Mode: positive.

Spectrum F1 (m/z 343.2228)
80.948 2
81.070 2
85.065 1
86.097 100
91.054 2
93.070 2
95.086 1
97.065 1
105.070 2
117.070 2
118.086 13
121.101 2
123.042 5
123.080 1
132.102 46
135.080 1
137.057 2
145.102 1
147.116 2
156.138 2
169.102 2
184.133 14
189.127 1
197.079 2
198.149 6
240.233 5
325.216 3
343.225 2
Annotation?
Ion C17H31N2O5+, likely [M+H]+ of C17H30N2O5; structure open. Class: Carboxylic acids and derivatives. Retention 521 s.
Chance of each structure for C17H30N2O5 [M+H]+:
- CC(C)CC(=O)C(=O)NC(CC(C)C)C(=O)NC(C(=O)O)C(C)C (in silico) (7%)
- CCC(C)C(=O)C(=O)NC(CC(C)C)C(=O)NC(C(=O)O)C(C)C (in silico) (3%)
- something else (90%)
Fragment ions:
- m/z 86.097 C5H12N+
- m/z 118.086 C5H12NO2+
- m/z 132.102 C6H14NO2+
- m/z 184.133 C10H18NO2+ (loss of C7H13NO3)
- m/z 198.149 C11H20NO2+ (loss of C6H11NO3)
- m/z 240.233 C15H30NO+ (loss of C2HNO4)
- m/z 343.225 C17H31N2O5+ precursor

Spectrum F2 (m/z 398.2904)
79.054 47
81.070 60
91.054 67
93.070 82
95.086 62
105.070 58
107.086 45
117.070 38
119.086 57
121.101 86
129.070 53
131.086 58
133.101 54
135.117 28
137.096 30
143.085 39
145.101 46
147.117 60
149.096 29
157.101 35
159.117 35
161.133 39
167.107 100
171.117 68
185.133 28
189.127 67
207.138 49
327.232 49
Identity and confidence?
Ion C22H40NO5+, likely [M+NH4]+ of C22H36O5; structure open. Retention 522 s.
Fragment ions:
- m/z 79.054 C6H7+
- m/z 81.070 C6H9+
- m/z 91.054 C7H7+
- m/z 93.070 C7H9+
- m/z 95.086 C7H11+
- m/z 105.070 C8H9+
- m/z 107.086 C8H11+
- m/z 117.070 C9H9+
- m/z 119.086 C9H11+
- m/z 121.101 C9H13+
- m/z 129.070 C10H9+
- m/z 131.086 C10H11+
- m/z 133.101 C10H13+
- m/z 135.117 C10H15+
- m/z 137.096 C9H13O+
- m/z 143.085 C11H11+
- m/z 145.101 C11H13+
- m/z 147.117 C11H15+
- m/z 149.096 C10H13O+
- m/z 157.101 C12H13+
- m/z 159.117 C12H15+
- m/z 161.133 C12H17+
- m/z 167.107 C10H15O2+
- m/z 171.117 C13H15+
- m/z 185.133 C14H17+
- m/z 189.127 C13H17O+
- m/z 207.138 C13H19O2+ (loss of C9H21NO3)
- m/z 327.232 C22H31O2+ (loss of H9NO3)

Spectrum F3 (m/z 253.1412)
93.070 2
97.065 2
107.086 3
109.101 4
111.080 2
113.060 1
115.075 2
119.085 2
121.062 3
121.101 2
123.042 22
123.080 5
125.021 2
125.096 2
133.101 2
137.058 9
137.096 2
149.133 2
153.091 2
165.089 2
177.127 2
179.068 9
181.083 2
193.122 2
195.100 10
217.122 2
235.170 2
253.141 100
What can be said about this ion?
Ion C12H22NaO4+, likely [M+Na]+ of C12H22O4; structure open. Retention 527 s.
Fragment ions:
- m/z 93.070 C7H9+ (loss of C5H13NaO4)
- m/z 97.065 C6H9O+ (loss of C6H13NaO3)
- m/z 107.086 C8H11+ (loss of C4H11NaO4)
- m/z 109.101 C8H13+ (loss of C4H9NaO4)
- m/z 111.080 C7H11O+ (loss of C5H11NaO3)
- m/z 113.060 C6H9O2+ (loss of C6H13NaO2)
- m/z 115.075 C6H11O2+ (loss of C6H11NaO2)
- m/z 119.085 C9H11+ (loss of C3H11NaO4)
- m/z 121.062 C6H10NaO+ (loss of C6H12O3)
- m/z 121.101 C9H13+ (loss of C3H9NaO4)
- m/z 123.042 C5H8NaO2+ (loss of C7H14O2)
- m/z 123.080 C8H11O+ (loss of C4H11NaO3)
- m/z 125.021 C4H6NaO3+ (loss of C8H16O)
- m/z 125.096 C8H13O+ (loss of C4H9NaO3)
- m/z 133.101 C10H13+ (loss of C2H9NaO4)
- m/z 137.058 C6H10NaO2+ (loss of C6H12O2)
- m/z 137.096 C9H13O+ (loss of C3H9NaO3)
- m/z 149.133 C11H17+ (loss of CH5NaO4)
- m/z 153.091 C9H13O2+ (loss of C3H9NaO2)
- m/z 165.089 C8H14NaO2+ (loss of C4H8O2)
- m/z 177.127 C12H17O+ (loss of H5NaO3)
- m/z 179.068 C8H12NaO3+ (loss of C4H10O)
- m/z 181.083 C8H14NaO3+ (loss of C4H8O)
- m/z 193.122 C12H17O2+ (loss of H5NaO2)
- m/z 195.100 C9H16NaO3+ (loss of C3H6O)
- m/z 253.141 C12H22NaO4+ precursor

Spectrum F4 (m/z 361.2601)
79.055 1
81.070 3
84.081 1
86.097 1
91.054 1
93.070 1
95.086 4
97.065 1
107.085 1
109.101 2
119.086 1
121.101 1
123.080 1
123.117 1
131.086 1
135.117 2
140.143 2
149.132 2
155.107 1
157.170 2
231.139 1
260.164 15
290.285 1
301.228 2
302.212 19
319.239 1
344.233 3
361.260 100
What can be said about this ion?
Ion formula C20H33N4O2+; adduct and structure open. Retention 532 s.
Fragment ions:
- m/z 81.070 C6H9+
- m/z 86.097 C5H12N+
- m/z 93.070 C7H9+
- m/z 95.086 C7H11+
- m/z 107.085 C8H11+
- m/z 109.101 C8H13+
- m/z 121.101 C9H13+
- m/z 123.117 C9H15+
- m/z 135.117 C10H15+
- m/z 140.143 C9H18N+
- m/z 149.132 C11H17+
- m/z 157.170 C9H21N2+
- m/z 260.164 C16H22NO2+ (loss of C4H11N3)
- m/z 301.228 C19H29N2O+ (loss of CH4N2O)
- m/z 302.212 C19H28NO2+ (loss of CH5N3)
- m/z 319.239 C19H31N2O2+ (loss of CH2N2)
- m/z 344.233 C20H30N3O2+ (loss of NH3)
- m/z 361.260 C20H33N4O2+ precursor

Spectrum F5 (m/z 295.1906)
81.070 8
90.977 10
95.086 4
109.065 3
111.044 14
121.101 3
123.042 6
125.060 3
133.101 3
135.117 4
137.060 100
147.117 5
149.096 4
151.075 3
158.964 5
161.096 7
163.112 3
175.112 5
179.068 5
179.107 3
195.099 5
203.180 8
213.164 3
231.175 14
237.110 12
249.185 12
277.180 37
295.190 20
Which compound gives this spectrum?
Ion C17H27O4+, likely [M+H]+ of C17H26O4; structure open. Retention 534 s.
Fragment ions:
- m/z 81.070 C6H9+
- m/z 111.044 C6H7O2+ (loss of C11H20O2)
- m/z 135.117 C10H15+ (loss of C7H12O4)
- m/z 137.060 C8H9O2+ (loss of C9H18O2)
- m/z 147.117 C11H15+ (loss of C6H12O4)
- m/z 161.096 C11H13O+ (loss of C6H14O3)
- m/z 175.112 C12H15O+ (loss of C5H12O3)
- m/z 203.180 C15H23+ (loss of C2H4O4)
- m/z 231.175 C16H23O+ (loss of CH2O2 + H2O)
- m/z 249.185 C16H25O2+ (loss of CH2O2)
- m/z 277.180 C17H25O3+ (loss of H2O)
- m/z 295.190 C17H27O4+ precursor

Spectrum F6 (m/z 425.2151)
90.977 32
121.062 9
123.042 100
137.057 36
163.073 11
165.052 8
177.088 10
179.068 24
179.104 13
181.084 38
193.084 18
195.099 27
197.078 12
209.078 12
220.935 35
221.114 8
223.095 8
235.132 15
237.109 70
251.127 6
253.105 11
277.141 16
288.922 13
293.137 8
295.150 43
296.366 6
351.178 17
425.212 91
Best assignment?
Not annotated. Retention 535 s.

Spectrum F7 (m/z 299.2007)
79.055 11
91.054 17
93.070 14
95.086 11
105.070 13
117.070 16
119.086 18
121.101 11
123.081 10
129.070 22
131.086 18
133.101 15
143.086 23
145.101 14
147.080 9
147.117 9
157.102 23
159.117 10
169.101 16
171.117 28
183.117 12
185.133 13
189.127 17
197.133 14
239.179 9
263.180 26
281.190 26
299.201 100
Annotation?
Ion formula C20H27O2+; adduct and structure open. Retention 536 s.
Fragment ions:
- m/z 79.055 C6H7+
- m/z 91.054 C7H7+
- m/z 93.070 C7H9+
- m/z 95.086 C7H11+
- m/z 105.070 C8H9+ (loss of C12H18O2)
- m/z 117.070 C9H9+ (loss of C11H18O2)
- m/z 119.086 C9H11+ (loss of C11H16O2)
- m/z 121.101 C9H13+ (loss of C11H14O2)
- m/z 123.081 C8H11O+ (loss of C12H16O)
- m/z 129.070 C10H9+ (loss of C10H18O2)
- m/z 131.086 C10H11+ (loss of C10H16O2)
- m/z 133.101 C10H13+ (loss of C10H14O2)
- m/z 143.086 C11H11+ (loss of C9H16O2)
- m/z 145.101 C11H13+ (loss of C9H14O2)
- m/z 147.080 C10H11O+ (loss of C10H16O)
- m/z 147.117 C11H15+ (loss of C9H12O2)
- m/z 157.102 C12H13+ (loss of C8H14O2)
- m/z 159.117 C12H15+ (loss of C8H12O2)
- m/z 169.101 C13H13+ (loss of C7H14O2)
- m/z 171.117 C13H15+ (loss of C7H12O2)
- m/z 183.117 C14H15+ (loss of C6H12O2)
- m/z 185.133 C14H17+ (loss of C6H10O2)
- m/z 189.127 C13H17O+ (loss of C7H10O)
- m/z 197.133 C15H17+ (loss of C5H10O2)
- m/z 239.179 C18H23+ (loss of C2H4O2)
- m/z 263.180 C20H23+ (loss of 2 H2O)
- m/z 281.190 C20H25O+ (loss of H2O)
- m/z 299.201 C20H27O2+ precursor

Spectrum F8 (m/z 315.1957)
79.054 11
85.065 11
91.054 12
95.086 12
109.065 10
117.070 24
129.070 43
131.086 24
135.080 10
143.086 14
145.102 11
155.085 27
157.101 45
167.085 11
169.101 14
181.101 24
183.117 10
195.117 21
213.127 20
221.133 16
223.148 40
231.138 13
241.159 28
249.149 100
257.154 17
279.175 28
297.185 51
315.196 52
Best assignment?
Ion formula C20H27O3+; adduct and structure open. Retention 537 s.
Fragment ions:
- m/z 79.054 C6H7+
- m/z 85.065 C5H9O+
- m/z 91.054 C7H7+
- m/z 95.086 C7H11+
- m/z 109.065 C7H9O+
- m/z 117.070 C9H9+ (loss of C11H18O3)
- m/z 129.070 C10H9+ (loss of C10H18O3)
- m/z 131.086 C10H11+ (loss of C10H16O3)
- m/z 135.080 C9H11O+ (loss of C11H16O2)
- m/z 143.086 C11H11+ (loss of C9H16O3)
- m/z 145.102 C11H13+ (loss of C9H14O3)
- m/z 155.085 C12H11+ (loss of C8H16O3)
- m/z 157.101 C12H13+ (loss of C8H14O3)
- m/z 167.085 C13H11+ (loss of C7H16O3)
- m/z 169.101 C13H13+ (loss of C7H14O3)
- m/z 181.101 C14H13+ (loss of C6H14O3)
- m/z 183.117 C14H15+ (loss of C6H12O3)
- m/z 195.117 C15H15+ (loss of C5H12O3)
- m/z 213.127 C15H17O+ (loss of C5H10O2)
- m/z 221.133 C17H17+ (loss of C3H10O3)
- m/z 223.148 C17H19+ (loss of C3H8O3)
- m/z 231.138 C15H19O2+ (loss of C5H8O)
- m/z 241.159 C17H21O+ (loss of C3H6O2)
- m/z 249.149 C15H21O3+ (loss of C5H6)
- m/z 257.154 C17H21O2+ (loss of C3H6O)
- m/z 279.175 C20H23O+ (loss of 2 H2O)
- m/z 297.185 C20H25O2+ (loss of H2O)
- m/z 315.196 C20H27O3+ precursor

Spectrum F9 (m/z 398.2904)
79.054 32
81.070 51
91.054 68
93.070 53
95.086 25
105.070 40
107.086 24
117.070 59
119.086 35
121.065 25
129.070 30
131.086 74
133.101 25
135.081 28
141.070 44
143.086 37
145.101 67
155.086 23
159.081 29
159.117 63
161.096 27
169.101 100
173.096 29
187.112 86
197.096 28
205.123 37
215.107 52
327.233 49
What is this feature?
Ion formula C22H40NO5+; adduct and structure open. Retention 547 s.
Fragment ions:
- m/z 79.054 C6H7+
- m/z 81.070 C6H9+
- m/z 91.054 C7H7+
- m/z 93.070 C7H9+
- m/z 95.086 C7H11+
- m/z 105.070 C8H9+
- m/z 107.086 C8H11+
- m/z 117.070 C9H9+
- m/z 119.086 C9H11+
- m/z 121.065 C8H9O+
- m/z 129.070 C10H9+
- m/z 131.086 C10H11+
- m/z 133.101 C10H13+
- m/z 135.081 C9H11O+
- m/z 141.070 C11H9+
- m/z 143.086 C11H11+
- m/z 145.101 C11H13+
- m/z 155.086 C12H11+
- m/z 159.081 C11H11O+
- m/z 159.117 C12H15+
- m/z 161.096 C11H13O+
- m/z 169.101 C13H13+
- m/z 173.096 C12H13O+
- m/z 187.112 C13H15O+
- m/z 197.096 C14H13O+
- m/z 205.123 C13H17O2+ (loss of C9H23NO3)
- m/z 215.107 C14H15O2+ (loss of C8H25NO3)
- m/z 327.233 C22H31O2+ (loss of H9NO3)

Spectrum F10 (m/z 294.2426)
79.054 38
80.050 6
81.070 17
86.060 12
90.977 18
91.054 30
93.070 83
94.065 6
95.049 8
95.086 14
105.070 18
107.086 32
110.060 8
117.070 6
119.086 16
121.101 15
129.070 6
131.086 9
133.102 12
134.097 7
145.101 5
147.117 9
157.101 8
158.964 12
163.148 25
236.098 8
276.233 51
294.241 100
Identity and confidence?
No annotation. Retention 552 s.

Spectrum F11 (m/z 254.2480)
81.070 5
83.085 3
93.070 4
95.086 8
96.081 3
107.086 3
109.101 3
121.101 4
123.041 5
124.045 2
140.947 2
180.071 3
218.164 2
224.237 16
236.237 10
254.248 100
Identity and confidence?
Ion formula C16H32NO+; adduct and structure open. Retention 553 s.
Fragment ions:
- m/z 81.070 C6H9+ (loss of C10H23NO)
- m/z 83.085 C6H11+ (loss of C10H21NO)
- m/z 93.070 C7H9+ (loss of C9H23NO)
- m/z 95.086 C7H11+ (loss of C9H21NO)
- m/z 96.081 C6H10N+ (loss of C10H22O)
- m/z 107.086 C8H11+ (loss of C8H21NO)
- m/z 109.101 C8H13+ (loss of C8H19NO)
- m/z 121.101 C9H13+ (loss of C7H19NO)
- m/z 224.237 C15H30N+ (loss of CH2O)
- m/z 236.237 C16H30N+ (loss of H2O)
- m/z 254.248 C16H32NO+ precursor

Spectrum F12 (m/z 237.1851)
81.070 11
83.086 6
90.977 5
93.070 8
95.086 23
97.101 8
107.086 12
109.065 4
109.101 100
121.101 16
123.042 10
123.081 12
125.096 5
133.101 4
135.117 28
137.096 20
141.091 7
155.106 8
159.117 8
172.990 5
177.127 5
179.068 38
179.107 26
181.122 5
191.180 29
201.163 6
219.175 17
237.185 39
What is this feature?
Ion C15H25O2+, likely [M+H]+ of C15H24O2; structure open. Retention 553 s.
Chance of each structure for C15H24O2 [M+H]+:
- farnesoic acid, CC(C)=CCCC(C)=CCCC(C)=CC(=O)O (39%)
- Sanghuanglin, C=C1CCCC(C)(C)C1CCC(C)=CC(=O)O (5%)
- CC1(C)CC2C1CCC1(C(=O)O)CCC2(C)C1 (4%)
- something else (52%)
Fragment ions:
- m/z 81.070 C6H9+ (loss of C9H16O2)
- m/z 83.086 C6H11+ (loss of C9H14O2)
- m/z 93.070 C7H9+ (loss of C8H16O2)
- m/z 95.086 C7H11+ (loss of C8H14O2)
- m/z 97.101 C7H13+ (loss of C8H12O2)
- m/z 107.086 C8H11+ (loss of C7H14O2)
- m/z 109.065 C7H9O+ (loss of C8H16O)
- m/z 109.101 C8H13+ (loss of C7H12O2)
- m/z 121.101 C9H13+ (loss of C6H12O2)
- m/z 123.081 C8H11O+ (loss of C7H14O)
- m/z 125.096 C8H13O+ (loss of C7H12O)
- m/z 133.101 C10H13+ (loss of C5H12O2)
- m/z 135.117 C10H15+ (loss of C5H10O2)
- m/z 137.096 C9H13O+ (loss of C6H12O)
- m/z 141.091 C8H13O2+ (loss of C7H12)
- m/z 155.106 C9H15O2+ (loss of C6H10)
- m/z 159.117 C12H15+ (loss of C3H10O2)
- m/z 177.127 C12H17O+ (loss of C3H8O)
- m/z 179.107 C11H15O2+ (loss of C4H10)
- m/z 181.122 C11H17O2+ (loss of C4H8)
- m/z 191.180 C14H23+ (loss of CH2O2)
- m/z 201.163 C15H21+ (loss of 2 H2O)
- m/z 219.175 C15H23O+ (loss of H2O)
- m/z 237.185 C15H25O2+ precursor

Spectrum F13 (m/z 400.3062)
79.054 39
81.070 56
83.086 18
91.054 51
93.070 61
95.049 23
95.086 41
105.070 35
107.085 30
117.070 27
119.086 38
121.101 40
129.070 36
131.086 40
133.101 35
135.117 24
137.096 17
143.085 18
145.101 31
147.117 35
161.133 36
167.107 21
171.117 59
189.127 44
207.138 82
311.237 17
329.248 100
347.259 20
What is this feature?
Ion formula C22H42NO5+; adduct and structure open. Retention 554 s.
Fragment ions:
- m/z 79.054 C6H7+
- m/z 81.070 C6H9+
- m/z 83.086 C6H11+
- m/z 91.054 C7H7+
- m/z 93.070 C7H9+
- m/z 95.049 C6H7O+
- m/z 95.086 C7H11+
- m/z 105.070 C8H9+
- m/z 107.085 C8H11+
- m/z 117.070 C9H9+
- m/z 119.086 C9H11+
- m/z 121.101 C9H13+
- m/z 129.070 C10H9+
- m/z 131.086 C10H11+
- m/z 133.101 C10H13+
- m/z 135.117 C10H15+
- m/z 137.096 C9H13O+
- m/z 143.085 C11H11+
- m/z 145.101 C11H13+
- m/z 147.117 C11H15+
- m/z 161.133 C12H17+
- m/z 167.107 C10H15O2+
- m/z 171.117 C13H15+
- m/z 189.127 C13H17O+
- m/z 207.138 C13H19O2+ (loss of C9H23NO3)
- m/z 311.237 C22H31O+ (loss of H11NO4)
- m/z 329.248 C22H33O2+ (loss of H9NO3)
- m/z 347.259 C22H35O3+ (loss of 2 H2O + NH3)

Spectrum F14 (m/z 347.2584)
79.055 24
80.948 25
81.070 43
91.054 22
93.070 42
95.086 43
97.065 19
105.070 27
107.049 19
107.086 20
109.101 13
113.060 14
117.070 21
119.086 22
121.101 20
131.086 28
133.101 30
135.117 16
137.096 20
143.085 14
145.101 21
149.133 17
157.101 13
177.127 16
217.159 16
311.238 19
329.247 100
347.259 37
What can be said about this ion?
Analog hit: 8-[3-oxo-2-[(E)-pent-2-enyl]cyclopenten-1-yl]octanoic acid | CCC=CCC1=C(CCCCCCCC(=O)O)CCC1=O | [M+H]+ | delta +54.0470 | +C4H6. So [M+H]+ of C22H34O3. The formula is firmer than the structure. Co-elutes with F13, which gives this ion as a fragment: possibly formed in the source. Retention 557 s.
Fragment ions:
- m/z 79.055 C6H7+
- m/z 81.070 C6H9+
- m/z 91.054 C7H7+
- m/z 93.070 C7H9+
- m/z 95.086 C7H11+
- m/z 97.065 C6H9O+
- m/z 105.070 C8H9+
- m/z 107.049 C7H7O+
- m/z 107.086 C8H11+
- m/z 109.101 C8H13+
- m/z 117.070 C9H9+
- m/z 119.086 C9H11+
- m/z 121.101 C9H13+
- m/z 131.086 C10H11+
- m/z 133.101 C10H13+
- m/z 135.117 C10H15+
- m/z 137.096 C9H13O+
- m/z 143.085 C11H11+
- m/z 145.101 C11H13+
- m/z 149.133 C11H17+ (loss of C11H18O3)
- m/z 157.101 C12H13+ (loss of C10H22O3)
- m/z 177.127 C12H17O+ (loss of C10H18O2)
- m/z 217.159 C15H21O+ (loss of C7H14O2)
- m/z 311.238 C22H31O+ (loss of 2 H2O)
- m/z 329.247 C22H33O2+ (loss of H2O)
- m/z 347.259 C22H35O3+ precursor

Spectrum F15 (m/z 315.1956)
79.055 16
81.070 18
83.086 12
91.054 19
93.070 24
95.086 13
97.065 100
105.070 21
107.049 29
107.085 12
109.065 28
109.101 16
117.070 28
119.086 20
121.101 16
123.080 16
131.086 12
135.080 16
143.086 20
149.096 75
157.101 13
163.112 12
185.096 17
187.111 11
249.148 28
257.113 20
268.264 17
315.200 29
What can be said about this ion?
Ion formula C20H27O3+; adduct and structure open. Retention 560 s.
Fragment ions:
- m/z 79.055 C6H7+
- m/z 81.070 C6H9+
- m/z 83.086 C6H11+
- m/z 91.054 C7H7+
- m/z 93.070 C7H9+
- m/z 95.086 C7H11+
- m/z 97.065 C6H9O+
- m/z 105.070 C8H9+
- m/z 107.049 C7H7O+
- m/z 107.085 C8H11+
- m/z 109.065 C7H9O+
- m/z 109.101 C8H13+
- m/z 117.070 C9H9+ (loss of C11H18O3)
- m/z 119.086 C9H11+ (loss of C11H16O3)
- m/z 121.101 C9H13+ (loss of C11H14O3)
- m/z 123.080 C8H11O+ (loss of C12H16O2)
- m/z 131.086 C10H11+ (loss of C10H16O3)
- m/z 135.080 C9H11O+ (loss of C11H16O2)
- m/z 143.086 C11H11+ (loss of C9H16O3)
- m/z 149.096 C10H13O+ (loss of C10H14O2)
- m/z 157.101 C12H13+ (loss of C8H14O3)
- m/z 163.112 C11H15O+ (loss of C9H12O2)
- m/z 185.096 C13H13O+ (loss of C7H14O2)
- m/z 187.111 C13H15O+ (loss of C7H12O2)
- m/z 249.148 C15H21O3+ (loss of C5H6)

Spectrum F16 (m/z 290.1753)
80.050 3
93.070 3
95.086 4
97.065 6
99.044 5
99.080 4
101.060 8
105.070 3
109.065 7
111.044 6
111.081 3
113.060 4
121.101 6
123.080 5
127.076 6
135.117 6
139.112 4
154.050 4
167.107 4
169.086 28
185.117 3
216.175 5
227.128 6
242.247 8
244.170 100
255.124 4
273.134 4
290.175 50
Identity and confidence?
Ion formula C17H24NO3+; adduct and structure open. Retention 562 s.
Fragment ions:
- m/z 95.086 C7H11+ (loss of C10H13NO3)
- m/z 97.065 C6H9O+ (loss of C11H15NO2)
- m/z 99.044 C5H7O2+ (loss of C12H17NO)
- m/z 101.060 C5H9O2+ (loss of C12H15NO)
- m/z 109.065 C7H9O+ (loss of C10H15NO2)
- m/z 111.044 C6H7O2+ (loss of C11H17NO)
- m/z 121.101 C9H13+ (loss of C8H11NO3)
- m/z 123.080 C8H11O+ (loss of C9H13NO2)
- m/z 127.076 C7H11O2+ (loss of C10H13NO)
- m/z 135.117 C10H15+ (loss of C7H9NO3)
- m/z 167.107 C10H15O2+ (loss of C7H9NO)
- m/z 169.086 C9H13O3+ (loss of C8H11N)
- m/z 216.175 C15H22N+ (loss of C2H2O3)
- m/z 244.170 C16H22NO+ (loss of CH2O2)
- m/z 290.175 C17H24NO3+ precursor

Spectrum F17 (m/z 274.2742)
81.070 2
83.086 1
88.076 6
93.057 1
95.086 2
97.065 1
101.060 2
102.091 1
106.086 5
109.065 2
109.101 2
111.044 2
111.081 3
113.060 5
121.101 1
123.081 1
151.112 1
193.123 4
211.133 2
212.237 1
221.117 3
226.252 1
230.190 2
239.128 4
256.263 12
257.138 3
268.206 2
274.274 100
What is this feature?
Ion formula C16H36NO2+; adduct and structure open. Retention 566 s.
Chance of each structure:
- Palmitic acid, CCCCCCCCCCCCCCCC(=O)O as [M+NH4]+ (25%)
- Lauryldiethanolamine, CCCCCCCCCCCCN(CCO)CCO as [M+H]+ (13%)
- something else (62%)
Fragment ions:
- m/z 81.070 C6H9+ (loss of C10H27NO2)
- m/z 83.086 C6H11+ (loss of C10H25NO2)
- m/z 88.076 C4H10NO+ (loss of C12H26O)
- m/z 95.086 C7H11+ (loss of C9H25NO2)
- m/z 97.065 C6H9O+ (loss of C10H27NO)
- m/z 101.060 C5H9O2+ (loss of C11H27N)
- m/z 102.091 C5H12NO+ (loss of C11H24O)
- m/z 106.086 C4H12NO2+ (loss of C12H24)
- m/z 109.101 C8H13+ (loss of C8H23NO2)
- m/z 111.081 C7H11O+ (loss of C9H25NO)
- m/z 121.101 C9H13+ (loss of C7H23NO2)
- m/z 212.237 C14H30N+ (loss of C2H6O2)
- m/z 226.252 C15H32N+ (loss of CH4O2)
- m/z 256.263 C16H34NO+ (loss of H2O)
- m/z 274.274 C16H36NO2+ precursor

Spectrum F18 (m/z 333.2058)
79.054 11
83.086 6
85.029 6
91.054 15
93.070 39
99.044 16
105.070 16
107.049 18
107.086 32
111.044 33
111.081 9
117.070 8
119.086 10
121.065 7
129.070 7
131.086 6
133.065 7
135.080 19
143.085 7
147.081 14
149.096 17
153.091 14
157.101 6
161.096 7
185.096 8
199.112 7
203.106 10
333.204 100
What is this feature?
Not annotated. Retention 569 s.

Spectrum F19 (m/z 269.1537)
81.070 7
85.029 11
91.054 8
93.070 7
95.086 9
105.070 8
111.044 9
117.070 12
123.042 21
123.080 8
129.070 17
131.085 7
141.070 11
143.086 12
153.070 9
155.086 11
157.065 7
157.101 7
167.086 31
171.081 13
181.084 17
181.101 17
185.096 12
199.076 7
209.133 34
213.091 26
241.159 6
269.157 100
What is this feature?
Unassigned. Retention 570 s.

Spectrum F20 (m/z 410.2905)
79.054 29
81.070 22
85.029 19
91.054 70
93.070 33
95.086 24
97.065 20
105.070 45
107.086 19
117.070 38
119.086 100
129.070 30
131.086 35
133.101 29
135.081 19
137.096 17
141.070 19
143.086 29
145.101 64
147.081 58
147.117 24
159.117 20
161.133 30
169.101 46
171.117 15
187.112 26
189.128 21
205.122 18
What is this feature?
Ion formula C23H40NO5+; adduct and structure open. Retention 571 s.
Fragment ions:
- m/z 79.054 C6H7+
- m/z 81.070 C6H9+
- m/z 85.029 C4H5O2+
- m/z 91.054 C7H7+
- m/z 93.070 C7H9+
- m/z 95.086 C7H11+
- m/z 97.065 C6H9O+
- m/z 105.070 C8H9+
- m/z 107.086 C8H11+
- m/z 117.070 C9H9+
- m/z 119.086 C9H11+
- m/z 129.070 C10H9+
- m/z 131.086 C10H11+
- m/z 133.101 C10H13+
- m/z 135.081 C9H11O+
- m/z 137.096 C9H13O+
- m/z 141.070 C11H9+
- m/z 143.086 C11H11+
- m/z 145.101 C11H13+
- m/z 147.081 C10H11O+
- m/z 147.117 C11H15+
- m/z 159.117 C12H15+
- m/z 161.133 C12H17+
- m/z 169.101 C13H13+
- m/z 171.117 C13H15+
- m/z 187.112 C13H15O+
- m/z 189.128 C13H17O+
- m/z 205.122 C13H17O2+

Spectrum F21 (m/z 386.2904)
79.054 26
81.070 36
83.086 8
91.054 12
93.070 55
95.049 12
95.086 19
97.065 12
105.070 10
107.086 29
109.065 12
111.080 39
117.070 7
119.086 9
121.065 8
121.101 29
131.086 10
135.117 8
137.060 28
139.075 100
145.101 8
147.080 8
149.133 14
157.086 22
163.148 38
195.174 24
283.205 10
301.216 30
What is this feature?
Ion C21H40NO5+, likely [M+NH4]+ of C21H36O5; structure open. Class: Fatty Acyls. Retention 576 s.
Fragment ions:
- m/z 79.054 C6H7+
- m/z 81.070 C6H9+
- m/z 83.086 C6H11+
- m/z 91.054 C7H7+
- m/z 93.070 C7H9+
- m/z 95.049 C6H7O+
- m/z 95.086 C7H11+
- m/z 97.065 C6H9O+
- m/z 105.070 C8H9+
- m/z 107.086 C8H11+
- m/z 109.065 C7H9O+
- m/z 111.080 C7H11O+
- m/z 117.070 C9H9+
- m/z 119.086 C9H11+
- m/z 121.065 C8H9O+
- m/z 121.101 C9H13+
- m/z 131.086 C10H11+
- m/z 135.117 C10H15+
- m/z 137.060 C8H9O2+
- m/z 139.075 C8H11O2+
- m/z 145.101 C11H13+
- m/z 147.080 C10H11O+
- m/z 149.133 C11H17+
- m/z 157.086 C8H13O3+
- m/z 163.148 C12H19+
- m/z 195.174 C13H23O+ (loss of C8H17NO4)
- m/z 283.205 C20H27O+ (loss of CH13NO4)
- m/z 301.216 C20H29O2+ (loss of CH11NO3)

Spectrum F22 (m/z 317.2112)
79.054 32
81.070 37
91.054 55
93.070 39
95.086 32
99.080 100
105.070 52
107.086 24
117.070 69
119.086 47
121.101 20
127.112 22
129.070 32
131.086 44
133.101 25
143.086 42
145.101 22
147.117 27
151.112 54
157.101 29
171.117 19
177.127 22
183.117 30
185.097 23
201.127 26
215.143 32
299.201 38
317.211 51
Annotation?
Ion formula C20H29O3+; adduct and structure open. Retention 578 s.
Fragment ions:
- m/z 79.054 C6H7+
- m/z 81.070 C6H9+
- m/z 91.054 C7H7+
- m/z 93.070 C7H9+
- m/z 95.086 C7H11+
- m/z 99.080 C6H11O+
- m/z 105.070 C8H9+
- m/z 107.086 C8H11+
- m/z 117.070 C9H9+
- m/z 119.086 C9H11+ (loss of C11H18O3)
- m/z 121.101 C9H13+ (loss of C11H16O3)
- m/z 127.112 C8H15O+ (loss of C12H14O2)
- m/z 129.070 C10H9+ (loss of C10H20O3)
- m/z 131.086 C10H11+ (loss of C10H18O3)
- m/z 133.101 C10H13+ (loss of C10H16O3)
- m/z 143.086 C11H11+ (loss of C9H18O3)
- m/z 145.101 C11H13+ (loss of C9H16O3)
- m/z 147.117 C11H15+ (loss of C9H14O3)
- m/z 151.112 C10H15O+ (loss of C10H14O2)
- m/z 157.101 C12H13+ (loss of C8H16O3)
- m/z 171.117 C13H15+ (loss of C7H14O3)
- m/z 177.127 C12H17O+ (loss of C8H12O2)
- m/z 183.117 C14H15+ (loss of C6H14O3)
- m/z 185.097 C13H13O+ (loss of C7H16O2)
- m/z 201.127 C14H17O+ (loss of C6H12O2)
- m/z 215.143 C15H19O+ (loss of C5H10O2)
- m/z 299.201 C20H27O2+ (loss of H2O)
- m/z 317.211 C20H29O3+ precursor

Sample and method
Study organism: Coral
MS platform: Q Exactive
Study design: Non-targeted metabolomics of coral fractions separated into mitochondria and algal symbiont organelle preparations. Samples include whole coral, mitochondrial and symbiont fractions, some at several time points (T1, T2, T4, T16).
Title: Coral Organelles
Keywords: Coral, non-targted metabolomics
